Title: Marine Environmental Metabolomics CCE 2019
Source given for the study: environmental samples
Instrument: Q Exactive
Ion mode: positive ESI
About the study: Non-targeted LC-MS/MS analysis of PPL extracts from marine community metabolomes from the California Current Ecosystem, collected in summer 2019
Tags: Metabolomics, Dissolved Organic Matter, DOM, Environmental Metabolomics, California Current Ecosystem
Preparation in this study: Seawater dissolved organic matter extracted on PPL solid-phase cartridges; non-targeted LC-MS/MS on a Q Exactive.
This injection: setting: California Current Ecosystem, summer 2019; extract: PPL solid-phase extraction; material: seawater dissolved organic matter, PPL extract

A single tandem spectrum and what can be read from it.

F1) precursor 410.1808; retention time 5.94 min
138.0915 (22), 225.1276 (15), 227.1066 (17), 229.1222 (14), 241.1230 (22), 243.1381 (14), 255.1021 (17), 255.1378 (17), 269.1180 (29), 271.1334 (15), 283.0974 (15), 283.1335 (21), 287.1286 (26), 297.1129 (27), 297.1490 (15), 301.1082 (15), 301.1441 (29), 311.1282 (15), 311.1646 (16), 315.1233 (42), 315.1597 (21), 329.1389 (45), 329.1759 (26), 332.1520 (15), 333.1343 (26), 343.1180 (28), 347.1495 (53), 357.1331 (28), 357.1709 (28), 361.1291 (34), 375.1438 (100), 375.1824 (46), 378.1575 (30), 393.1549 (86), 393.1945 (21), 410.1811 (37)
Composition C20H28NO8+; not identified further.
Assigned peaks: 410.1811 precursor | 393.1549 C20H25O8+ (NH3 lost) | 375.1438 C20H23O7+ (H2O + NH3 lost) | 361.1291 C19H21O7+ (CH7NO lost) | 357.1331 C20H21O6+ (2 H2O + NH3 lost) | 347.1495 C19H23O6+ (CH5NO2 lost) | 343.1180 C19H19O6+ (CH9NO2 lost) | 333.1343 C18H21O6+ (C2H7NO2 lost) | 329.1389 C19H21O5+ (CH7NO3 lost) | 315.1597 C19H23O4+ (CH5NO4 lost) | 315.1233 C18H19O5+ (C2H9NO3 lost) | 311.1282 C19H19O4+ (CH9NO4 lost) | 301.1441 C18H21O4+ | 301.1082 C17H17O5+ | 297.1490 C19H21O3+ | 297.1129 C18H17O4+ | 287.1286 C17H19O4+ | 283.1335 C18H19O3+ | 283.0974 C17H15O4+ | 271.1334 C17H19O3+ | 269.1180 C17H17O3+ | 255.1378 C17H19O2+ | 243.1381 C16H19O2+ | 241.1230 C16H17O2+ | 229.1222 C15H17O2+ | 227.1066 C15H15O2+ | 225.1276 C16H17O+
